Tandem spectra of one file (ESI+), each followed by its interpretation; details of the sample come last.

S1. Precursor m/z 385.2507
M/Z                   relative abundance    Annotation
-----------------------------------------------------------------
99.090                760                   C5H11N2+
100.075               354                   C5H10NO+
128.106               551                   C7H14NO+
156.100               476                   C8H14NO2+
170.128               297                   C8H16N3O+
173.128               308                   C8H17N2O2+
187.108               999                   C8H15N2O3+
207.149               299                   C12H19N2O+
367.245               482                   C17H31N6O3+ (H2O lost)
385.255               509                   C17H33N6O4+ (precursor)
Result: C17H33N6O4+; most likely C17H32N6O4 as [M+H]+. No structure assigned. Retention time: 2.4 min.

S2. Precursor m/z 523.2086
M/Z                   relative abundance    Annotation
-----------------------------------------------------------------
101.069               959                   C4H9N2O+
120.080               630
183.148               619                   C10H19N2O+
185.055               709
217.118               868
230.077               999                   C8H12N3O5+
231.061               592
276.134               765
277.118               628
359.119               669
Result: C22H31N6O9+; most likely C22H30N6O9 as [M+H]+. No structure assigned. Retention time: 2.5 min.

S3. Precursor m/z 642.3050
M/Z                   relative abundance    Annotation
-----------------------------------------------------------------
211.144               115                   C11H19N2O2+
212.103               842
213.087               138
213.106               107
226.118               113                   C10H16N3O3+
230.113               109
244.129               108
327.166               999
328.170               117
331.162               270
Result: C27H44N7O11+; most likely C27H43N7O11 as [M+H]+. No structure assigned. Retention time: 4.1 min.

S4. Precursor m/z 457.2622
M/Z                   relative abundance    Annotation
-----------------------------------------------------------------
169.134               471                   C9H17N2O+
181.097               983                   C9H13N2O2+
197.128               274                   C10H17N2O2+
199.107               582                   C9H15N2O3+
209.092               999                   C10H13N2O3+
227.103               244                   C10H15N2O4+
231.170               617                   C11H23N2O3+
280.165               327
372.238               221                   C19H34NO6+ (C2H3N3O lost)
457.265               236                   C21H37N4O7+ (precursor)
Result: C21H37N4O7+; most likely C21H36N4O7 as [M+H]+. No structure assigned. Retention time: 4.4 min.
Chance of each structure for C21H36N4O7 [M+H]+: 0.07 CC(C)CC(NC(=O)C(NC(=O)C1CCCN1C(=O)C(N)CCC(=O)O)C(C)C)C(=O)O (in silico); 0.04 CCC(C)C(NC(=O)C(NC(=O)C1CCCN1C(=O)C(N)CCC(=O)O)C(C)C)C(=O)O (in silico); 0.89 none of these

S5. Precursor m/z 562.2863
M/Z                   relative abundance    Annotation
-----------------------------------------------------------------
104.052               195                   C4H10NS+
130.086               35
175.108               63                    C7H15N2O3+
185.092               138                   C8H13N2O3+
203.102               94                    C8H15N2O4+
229.154               999                   C11H21N2O3+
230.158               119
316.133               56                    C13H22N3O4S+
360.195               93
Result: C24H44N5O8S+; most likely C24H43N5O8S as [M+H]+. No structure assigned. Retention time: 4.8 min.

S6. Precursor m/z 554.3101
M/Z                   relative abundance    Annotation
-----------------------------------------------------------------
126.054               36
200.139               111                   C9H18N3O2+
201.123               30
228.134               38
229.155               460                   C11H21N2O3+
230.158               53
263.139               63
326.207               999
327.211               188
360.192               102
Result: C26H44N5O8+; most likely C26H43N5O8 as [M+H]+. No structure assigned. Retention time: 5.2 min.
Chance of each structure for C26H43N5O8 [M+H]+: 0.08 CCC(C)C(NC(=O)C1CCCN1C(=O)C1CCCN1C(=O)C(NC(=O)C(N)CC(=O)O)C(C)CC)C(=O)O (in silico); 0.03 CCC(C)C(NC(=O)C(N)CC(=O)O)C(=O)N1CCCC1C(=O)N1CCCC1C(=O)NC(CC(C)C)C(=O)O (in silico); 0.89 none of these

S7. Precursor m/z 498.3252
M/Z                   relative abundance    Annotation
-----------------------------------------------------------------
127.086               439                   C6H11N2O+
155.081               999                   C7H11N2O2+
156.085               76
231.170               79
240.171               223
268.166               462
269.169               64
339.240               188
367.234               203
498.328               85                    C24H44N5O6+ (precursor)
Result: C24H44N5O6+; most likely C24H43N5O6 as [M+H]+. No structure assigned. Retention time: 5.3 min.

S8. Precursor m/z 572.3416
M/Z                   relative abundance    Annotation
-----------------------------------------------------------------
116.069               801                   C5H10NO2+
169.133               593                   C9H17N2O+
197.128               811                   C10H17N2O2+
217.133               327                   C13H17N2O+
229.154               339                   C11H21N2O3+
245.128               365
376.223               432
473.276               999                   C25H37N4O5+ (C5H9NO lost)
474.278               360
572.343               650                   C30H46N5O6+ (precursor)
Result: C30H46N5O6+; most likely C30H45N5O6 as [M+H]+. No structure assigned. Retention time: 5.9 min.
Chance of each structure for C30H45N5O6 [M+H]+: 0.56 CC(C)CC(NC(=O)C(Cc1ccccc1)NC(=O)C1CCCN1C(=O)C1CCCN1C(=O)C(N)C(C)C)C(=O)O; 0.05 CCC(C)C(NC(=O)C(Cc1ccccc1)NC(=O)C1CCCN1C(=O)C1CCCN1C(=O)C(N)C(C)C)C(=O)O (in silico); 0.39 none of these

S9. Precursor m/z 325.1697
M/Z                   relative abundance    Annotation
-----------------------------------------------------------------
97.990                99
138.016               153                   C4H5NNaO3+
155.042               999
169.029               181
171.008               71
179.118               168                   C10H15N2O+
211.130               74
236.162               166
308.148               451                   C14H23NNaO5+ (NH3 lost)
325.173               950                   C14H26N2NaO5+ (precursor)
Result: C14H26N2NaO5+; most likely C14H26N2O5 as [M+Na]+. No structure assigned. Retention time: 6.5 min.
Chance of each structure for C14H26N2O5 [M+Na]+: 0.12 3-hydroxydecanoyl asparagine, CCCCCCCC(O)CC(=O)NC(CC(N)=O)C(=O)O (in silico); 0.88 none of these

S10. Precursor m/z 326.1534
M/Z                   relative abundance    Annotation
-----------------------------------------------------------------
103.052               106
109.990               263
116.070               89                    C5H10NO2+
120.080               98
144.044               147                   C9H6NO+
152.946               203
156.027               883
165.067               86
207.113               124
326.157               999                   C14H25NNaO6+ (precursor)
Result: C14H25NNaO6+; most likely C14H25NO6 as [M+Na]+. No structure assigned. Class: Carboxylic acids and derivatives. This ion alone may not settle the call. Retention time: 6.8 min.

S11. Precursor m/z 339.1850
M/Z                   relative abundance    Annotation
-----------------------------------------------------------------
116.069               125                   C5H10NO2+
138.014               94                    C4H5NNaO3+
155.042               979
169.028               123
214.060               116
250.176               89
322.163               290                   C15H25NNaO5+ (NH3 lost)
323.164               93
327.141               110
339.189               999                   C15H28N2NaO5+ (precursor)
Result: C15H28N2NaO5+; most likely C15H28N2O5 as [M+Na]+. No structure assigned. Retention time: 7.1 min.
Chance of each structure for C15H28N2O5 [M+Na]+: 0.19 3-hydroxyundecanoyl asparagine, CCCCCCCCC(O)CC(=O)NC(CC(N)=O)C(=O)O (in silico); 0.81 none of these

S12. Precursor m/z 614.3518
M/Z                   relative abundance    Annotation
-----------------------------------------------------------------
116.070               56                    C5H10NO2+
217.133               350                   C13H17N2O+
218.137               93
229.155               999
230.159               150
239.139               448
240.141               71
245.126               56                    C14H17N2O2+
358.213               200
386.210               176                   C21H28N3O4+
Result: C32H48N5O7+; most likely C32H47N5O7 as [M+H]+. No structure assigned. Retention time: 7.2 min.

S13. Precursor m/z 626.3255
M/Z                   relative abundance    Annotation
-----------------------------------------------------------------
116.070               506                   C5H10NO2+
183.149               999                   C10H19N2O+
211.144               802                   C11H19N2O2+
229.154               274                   C11H21N2O3+
273.136               939
301.130               959
326.207               867
327.212               166
398.182               545                   C20H24N5O4+
427.256               245
Result: C31H44N7O7+; most likely C31H43N7O7 as [M+H]+. No structure assigned. Retention time: 7.2 min.

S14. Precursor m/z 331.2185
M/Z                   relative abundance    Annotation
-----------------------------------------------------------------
95.085                73                    C7H11+
97.063                66                    C6H9O+
97.100                259                   C7H13+
107.084               156                   C8H11+
116.033               216                   C4H6NO3+
121.100               117                   C9H13+
133.060               999                   C4H9N2O3+
163.148               232                   C12H19+
181.159               66                    C12H21O+
296.184               62                    C16H26NO4+ (H2O + NH3 lost)
Result: C16H31N2O5+; most likely C16H30N2O5 as [M+H]+. No structure assigned. Retention time: 7.7 min.

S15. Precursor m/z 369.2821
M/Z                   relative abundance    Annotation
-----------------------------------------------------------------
112.086               195                   C5H10N3+
115.086               136                   C5H11N2O+
116.070               365                   C5H10NO2+
121.100               96                    C9H13+
130.097               95                    C5H12N3O+
158.093               442
175.119               330                   C6H15N4O2+
310.238               145                   C18H32NO3+ (CH5N3 lost)
352.261               123                   C19H34N3O3+ (NH3 lost)
369.285               999                   C19H37N4O3+ (precursor)
Result: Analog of FA 14:1 amide of arginine; mass difference -14.0157, -CH2. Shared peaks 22, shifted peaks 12. Likely C19H36N4O3, observed as [M+H]+. Most simply one CH2 fewer (demethylated form or lower homolog), position undetermined. Retention time: 7.9 min.

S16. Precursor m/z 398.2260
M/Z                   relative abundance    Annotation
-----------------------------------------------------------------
95.083                81
96.043                55                    C5H6NO+
96.085                53
97.098                52
144.067               150
155.011               59
173.017               54
226.214               126                   C14H28NO+
257.211               999                   C15H29O3+
258.214               74
Result: Level 3: LPE 12:0 | C17H36NO7P | [M+H]+. Retention time: 8.5 min.

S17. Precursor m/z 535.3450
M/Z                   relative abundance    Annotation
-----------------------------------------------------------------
98.059                113                   C5H8NO+
145.097               287                   C6H13N2O2+
193.159               759                   C13H21O+
213.091               217
224.140               210
225.123               291                   C11H17N2O3+
242.150               999
243.153               133
255.139               265
294.206               256                   C17H28NO3+
Result: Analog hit: *N=C(C(=O)NC1CC(O)CCNC(=O)C=CC(C)NC1=O)C(C)O with * = one 12:1 acyl chain | [M+H]+ | delta +14.0157 | +CH2. 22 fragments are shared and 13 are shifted. Formula C28H46N4O6, [M+H]+. Probably one more CH2 (methylated form or homolog); the site is not known. The scaffold is a hypothesis. Retention time: 8.8 min.

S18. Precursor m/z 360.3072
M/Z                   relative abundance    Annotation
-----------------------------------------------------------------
95.085                108                   C7H11+
104.033               428                   C3H6NO3+
266.285               177                   C18H36N+ (C2H6O4 lost)
278.285               144                   C19H36N+ (CH6O4 lost)
296.294               999                   C19H38NO+ (CH2O2 + H2O lost)
297.299               212
314.304               596                   C19H40NO2+ (CH2O2 lost)
342.299               391                   C20H40NO3+ (H2O lost)
343.305               148
360.311               131                   C20H42NO4+ (precursor)
Result: C20H42NO4+; most likely C20H41NO4 as [M+H]+. No structure assigned. Retention time: 10.3 min.

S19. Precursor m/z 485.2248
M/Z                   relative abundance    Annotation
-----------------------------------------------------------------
146.982               28
185.114               248
196.996               35                    C6H7NaO4P+
253.058               19
341.113               679                   C14H23NaO6P+
342.115               78
343.127               20
397.175               106
445.233               23
485.227               999                   C22H39NaO8P+ (precursor)
Result: C22H39NaO8P+; most likely C22H39O8P as [M+Na]+. No structure assigned. Class: Organic phosphoric acids and derivatives. Retention time: 10.3 min.
Chance of each structure for C22H39O8P [M+Na]+: 0.21 CCCCOCCOCCOP(=O)(OCCOCCOCCCC)Oc1ccccc1 (in silico); 0.79 none of these

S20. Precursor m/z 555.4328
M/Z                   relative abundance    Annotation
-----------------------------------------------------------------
133.060               999                   C4H9N2O3+
149.132               289                   C11H17+
167.143               506                   C11H19O+
184.169               242                   C11H22NO+
254.176               117
282.170               950                   C15H24NO4+
283.174               129
299.196               480
300.182               162
317.208               260                   C15H29N2O5+
Result: C31H59N2O6+; most likely C31H58N2O6 as [M+H]+. No structure assigned. Retention time: 14.9 min.
Chance of each structure for C31H58N2O6 [M+H]+: 0.15 CCCCCCCCCCCCCCCC(=O)OC(CCCCCCCC)CC(=O)NC(CC(N)=O)C(=O)O (in silico); 0.85 none of these

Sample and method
Organism or sample type: Photorhabdus or Xenorhabdus
Acquired on: impact
Preparation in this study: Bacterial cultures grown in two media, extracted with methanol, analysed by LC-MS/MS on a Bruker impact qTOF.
Sample: extract: methanol; method: Bruker impact qTOF LC-MS/MS; material: bacterial culture extract
Project: PhotoXeno Thai screen
